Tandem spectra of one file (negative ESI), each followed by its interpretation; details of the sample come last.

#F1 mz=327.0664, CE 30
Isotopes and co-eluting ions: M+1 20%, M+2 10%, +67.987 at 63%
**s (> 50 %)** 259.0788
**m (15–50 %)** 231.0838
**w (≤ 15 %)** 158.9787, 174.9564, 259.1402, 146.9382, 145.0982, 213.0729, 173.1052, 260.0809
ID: Unknown. RT = 0.6 min

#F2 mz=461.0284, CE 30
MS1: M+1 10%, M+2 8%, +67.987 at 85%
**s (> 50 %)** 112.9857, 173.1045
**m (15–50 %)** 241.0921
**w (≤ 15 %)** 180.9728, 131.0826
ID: Unknown. RT = 0.6 min

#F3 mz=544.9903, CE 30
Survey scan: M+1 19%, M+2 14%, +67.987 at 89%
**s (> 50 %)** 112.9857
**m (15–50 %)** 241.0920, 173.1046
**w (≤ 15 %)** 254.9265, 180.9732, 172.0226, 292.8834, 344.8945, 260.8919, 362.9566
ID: Unassigned. RT = 0.6 min

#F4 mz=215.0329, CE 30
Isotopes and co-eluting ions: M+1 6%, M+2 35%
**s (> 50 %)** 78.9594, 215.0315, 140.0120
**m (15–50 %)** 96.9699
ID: Likely formula C5H13O7P ([M-H]-, ion C5H12O7P-). Confidence 0.95. RT = 0.6 min.
Ranked candidates for C5H13O7P [M-H]-: 2-C-Methylerythritol 4-phosphate, CC(O)(CO)C(O)COP(=O)(O)O: 38% | [2-hydroxy-3-(2-hydroxyethoxy)propyl] dihydrogen phosphate, O=P(O)(O)OCC(O)COCCO: 6% | 2,3-dihydroxypropyl 2-hydroxyethyl hydrogen phosphate, O=P(O)(OCCO)OCC(O)CO: 5% | 1-hydroxy-pentane-3,4-diol-5-phosphate, O=P(O)(O)OCC(O)C(O)CCO: 4% | none of these: 47%
Peaks: 78.9594 = O3P- | 96.9699 = H2O4P- | 215.0315 = C5H12O7P- (precursor)

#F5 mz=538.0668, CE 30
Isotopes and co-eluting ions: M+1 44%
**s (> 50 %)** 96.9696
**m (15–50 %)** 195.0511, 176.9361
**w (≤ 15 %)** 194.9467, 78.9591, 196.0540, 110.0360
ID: Not annotated. RT = 0.7 min

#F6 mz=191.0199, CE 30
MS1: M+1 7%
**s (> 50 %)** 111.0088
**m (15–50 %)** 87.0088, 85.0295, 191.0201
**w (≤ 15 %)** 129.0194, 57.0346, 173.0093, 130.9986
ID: Citric acid, C6H8O7, [M-H]-, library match (level 2). SMILES O=C(O)CC(O)(CC(=O)O)C(=O)O. RT = 0.7 min.
Peaks: 57.0346 = C3H5O- | 85.0295 = C4H5O2- | 87.0088 = C3H3O3- | 111.0088 = C5H3O3- | 129.0194 = C5H5O4- | 130.9986 = C4H3O5- (*C(O)(CC(=O)O)C(=O)O) | 173.0093 = C6H5O6- | 191.0201 = C6H7O7- (precursor)

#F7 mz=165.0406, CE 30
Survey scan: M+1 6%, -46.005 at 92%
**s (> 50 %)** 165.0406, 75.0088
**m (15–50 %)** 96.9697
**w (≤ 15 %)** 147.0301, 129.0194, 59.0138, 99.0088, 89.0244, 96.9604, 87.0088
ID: Ion formula C5H9O6-; adduct and structure open. Likely class: Organooxygen compounds. Confidence 1.00. RT = 0.7 min.
Peaks: 59.0138 = C2H3O2- | 75.0088 = C2H3O3- | 87.0088 = C3H3O3- | 89.0244 = C3H5O3- | 99.0088 = C4H3O3- | 129.0194 = C5H5O4- | 147.0301 = C5H7O5- | 165.0406 = C5H9O6- (precursor)

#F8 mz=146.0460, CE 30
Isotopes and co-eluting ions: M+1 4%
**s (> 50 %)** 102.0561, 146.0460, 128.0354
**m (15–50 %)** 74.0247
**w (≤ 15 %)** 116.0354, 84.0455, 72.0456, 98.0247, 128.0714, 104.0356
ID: C5H9NO4, seen as [M-H]-. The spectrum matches glutamic acid, NC(CCC(=O)O)C(=O)O (MSI level 2). RT = 0.7 min.
Peaks: 74.0247 = C2H4NO2- glycinate | 102.0561 = C4H8NO2- | 128.0354 = C5H6NO3- | 146.0460 = C5H8NO4- (precursor)

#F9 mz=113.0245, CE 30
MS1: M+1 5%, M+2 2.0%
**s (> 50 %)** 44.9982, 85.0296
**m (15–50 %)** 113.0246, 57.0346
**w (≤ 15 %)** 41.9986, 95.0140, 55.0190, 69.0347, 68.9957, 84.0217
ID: Ion formula C5H5O3-; adduct and structure open. Confidence 1.00. RT = 0.7 min.
Peaks: 44.9982 = CHO2- | 55.0190 = C3H3O- | 57.0346 = C3H5O- | 69.0347 = C4H5O- | 85.0296 = C4H5O2- | 95.0140 = C5H3O2- | 113.0246 = C5H5O3- (precursor)

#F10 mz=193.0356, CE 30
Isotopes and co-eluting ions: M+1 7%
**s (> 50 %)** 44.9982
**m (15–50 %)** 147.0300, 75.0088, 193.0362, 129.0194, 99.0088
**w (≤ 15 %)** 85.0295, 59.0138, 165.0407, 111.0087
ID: Ion formula C6H9O7-; adduct and structure open. Confidence 0.98. RT = 0.7 min.
Peaks: 44.9982 = CHO2- | 59.0138 = C2H3O2- | 75.0088 = C2H3O3- | 85.0295 = C4H5O2- | 99.0088 = C4H3O3- | 111.0087 = C5H3O3- | 129.0194 = C5H5O4- | 147.0300 = C5H7O5- | 165.0407 = C5H9O6- | 193.0362 = C6H9O7- (precursor)

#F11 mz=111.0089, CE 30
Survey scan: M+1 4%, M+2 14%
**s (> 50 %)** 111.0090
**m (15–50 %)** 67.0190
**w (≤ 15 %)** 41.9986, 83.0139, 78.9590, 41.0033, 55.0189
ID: Likely formula C5H4O3 ([M-H]-, ion C5H3O3-). Confidence 0.98. RT = 0.7 min.
Ranked candidates for C5H4O3 [M-H]-: 5-hydroxyfuran-2-carbaldehyde, O=Cc1ccc(O)o1: 12% | 5-hydroxypyran-2-one, O=c1ccc(O)co1: 4% | 3-hydroxy-2H-pyran-2-one, O=c1occcc1O: 4% | none of these: 80%
Peaks: 67.0190 = C4H3O- | 83.0139 = C4H3O2- | 111.0090 = C5H3O3- (precursor)

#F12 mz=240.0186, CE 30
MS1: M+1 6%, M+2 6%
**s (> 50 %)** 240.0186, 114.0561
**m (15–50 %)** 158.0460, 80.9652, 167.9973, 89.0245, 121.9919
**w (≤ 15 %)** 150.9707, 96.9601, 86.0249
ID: Likely formula C6H11NO7S ([M-H]-, ion C6H10NO7S-). Likely class: Carboxylic acids and derivatives. Confidence 0.99. RT = 0.7 min.
Ranked candidates for C6H11NO7S [M-H]-: CC(O)C(=O)NC(CS(=O)(=O)O)C(=O)O (in silico): 14% | CC(OC(=O)C(N)CS(=O)(=O)O)C(=O)O (in silico): 7% | none of these: 79%
Peaks: 80.9652 = HO3S- | 86.0249 = C3H4NO2- | 89.0245 = C3H5O3- | 96.9601 = HO4S- | 114.0561 = C5H8NO2- | 121.9919 = C2H4NO3S- | 150.9707 = C3H3O5S- | 158.0460 = C6H8NO4- | 167.9973 = C3H6NO5S- | 240.0186 = C6H10NO7S- (precursor)

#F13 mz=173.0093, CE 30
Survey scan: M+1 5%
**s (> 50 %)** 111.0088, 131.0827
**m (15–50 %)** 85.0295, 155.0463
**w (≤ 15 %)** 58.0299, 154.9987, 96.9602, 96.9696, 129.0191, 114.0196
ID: Likely formula C6H6O6 ([M-H]-, ion C6H5O6-). Confidence 0.91. RT = 0.7 min.
Ranked candidates: 4-hydroxy-2,6-dioxooxane-4-carboxylic acid, O=C1CC(O)(C(=O)O)CC(=O)O1 as [M-H]- (in silico): 6% | 5-oxooxolane-2,3-dicarboxylic acid, O=C1CC(C(=O)O)C(C(=O)O)O1 as [M-H]-: 6% | 3-(carboxymethyl)-4-oxooxetane-2-carboxylic acid, O=C(O)CC1C(=O)OC1C(=O)O as [M-H]-: 5% | 3,4-dihydroxyhexa-2,4-dienedioic acid, O=C(O)C=C(O)C(O)=CC(=O)O as [M-H]-: 4% | Citric acid, O=C(O)CC(O)(CC(=O)O)C(=O)O as [M-H-H2O]-: 4% | none of these: 75%
Peaks: 85.0295 = C4H5O2- | 111.0088 = C5H3O3- | 129.0191 = C5H5O4-

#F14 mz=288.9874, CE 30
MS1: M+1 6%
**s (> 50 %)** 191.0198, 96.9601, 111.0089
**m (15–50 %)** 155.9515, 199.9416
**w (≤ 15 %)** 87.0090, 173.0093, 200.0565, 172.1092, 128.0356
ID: Ion formula C6H9O11S-; adduct and structure open. Confidence 0.98. RT = 0.8 min.
Peaks: 87.0090 = C3H3O3- | 96.9601 = HO4S- | 111.0089 = C5H3O3- | 191.0198 = C6H7O7-

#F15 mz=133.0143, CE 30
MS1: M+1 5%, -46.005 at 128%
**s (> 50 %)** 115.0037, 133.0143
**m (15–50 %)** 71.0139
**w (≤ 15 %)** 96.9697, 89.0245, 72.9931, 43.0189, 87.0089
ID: [M-H]-, C4H6O5, O=C(O)CC(O)C(=O)O, Malic acid [level 2]. Compound class: Organic acids and derivatives > Hydroxy acids and derivatives. RT = 0.8 min.
Peaks: 43.0189 = C2H3O- | 71.0139 = C3H3O2- | 72.9931 = C2HO3- | 87.0089 = C3H3O3- | 89.0245 = C3H5O3- | 115.0037 = C4H3O4- | 133.0143 = C4H5O5- (precursor)

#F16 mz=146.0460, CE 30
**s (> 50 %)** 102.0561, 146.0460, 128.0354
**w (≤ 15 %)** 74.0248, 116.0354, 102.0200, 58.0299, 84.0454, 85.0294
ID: [M-H]- of C5H9NO4: glutamic acid, NC(CCC(=O)O)C(=O)O. Likely class: Carboxylic acids and derivatives. Confidence 0.94. RT = 0.8 min.
Ranked candidates for C5H9NO4 [M-H]-: glutamic acid, NC(CCC(=O)O)C(=O)O: 94% | none of these: 6%
Peaks: 74.0248 = C2H4NO2- glycinate | 102.0200 = C3H4NO3- | 102.0561 = C4H8NO2- | 116.0354 = C4H6NO3- | 128.0354 = C5H6NO3- | 146.0460 = C5H8NO4- (precursor)

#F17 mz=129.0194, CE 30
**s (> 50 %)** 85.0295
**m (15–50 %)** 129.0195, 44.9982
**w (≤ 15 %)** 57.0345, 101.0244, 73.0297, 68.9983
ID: Ion formula C5H5O4-; adduct and structure open. Confidence 1.00. RT = 0.8 min.
Peaks: 44.9982 = CHO2- | 57.0345 = C3H5O- | 73.0297 = C3H5O2- | 85.0295 = C4H5O2- | 101.0244 = C4H5O3- | 129.0195 = C5H5O4- (precursor)

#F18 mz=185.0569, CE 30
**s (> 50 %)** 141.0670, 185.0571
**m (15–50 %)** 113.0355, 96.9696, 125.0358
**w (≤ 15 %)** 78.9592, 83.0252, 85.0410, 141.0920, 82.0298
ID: Ion formula C7H9N2O4-; adduct and structure open. Confidence 1.00. RT = 0.8 min.
Peaks: 82.0298 = C4H4NO- | 83.0252 = C3H3N2O- | 85.0410 = C3H5N2O- | 113.0355 = C4H5N2O2- | 125.0358 = C5H5N2O2- | 141.0670 = C6H9N2O2- | 185.0571 = C7H9N2O4- (precursor)

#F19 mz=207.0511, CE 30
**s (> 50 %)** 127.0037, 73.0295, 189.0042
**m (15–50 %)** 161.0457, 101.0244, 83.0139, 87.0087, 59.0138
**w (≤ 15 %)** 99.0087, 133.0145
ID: Ion formula C7H11O7-; adduct and structure open. Confidence 1.00. RT = 0.8 min.
Peaks: 59.0138 = C2H3O2- | 73.0295 = C3H5O2- | 83.0139 = C4H3O2- | 87.0087 = C3H3O3- | 99.0087 = C4H3O3- | 101.0244 = C4H5O3- | 127.0037 = C5H3O4- | 133.0145 = C4H5O5- | 161.0457 = C6H9O5-

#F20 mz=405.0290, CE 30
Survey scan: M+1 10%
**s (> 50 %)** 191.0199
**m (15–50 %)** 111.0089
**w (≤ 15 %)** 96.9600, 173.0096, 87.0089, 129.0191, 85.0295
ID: Ion C18H13O9S-; neutral C18H14O9S, RDBE 12; structure open. RT = 0.8 min.
Peaks: 87.0089 = C3H3O3- | 96.9600 = HO4S- | 111.0089 = C5H3O3- | 173.0096 = C6H5O6- | 191.0199 = C6H7O7-

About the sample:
Source: Lacticaseibacillus casei
Acquired on: Thermo Orbitrap Exploris 120
Study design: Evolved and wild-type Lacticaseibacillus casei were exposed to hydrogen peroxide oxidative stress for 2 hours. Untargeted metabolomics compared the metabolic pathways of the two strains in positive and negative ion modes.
Material: bacterial cells
Treatment: hydrogen peroxide oxidative stress
Medium: MRS
Dose: 1.5 mM
Method: negative ion mode, reversed phase
Genotype: wild type
Time: 2 hours
Title: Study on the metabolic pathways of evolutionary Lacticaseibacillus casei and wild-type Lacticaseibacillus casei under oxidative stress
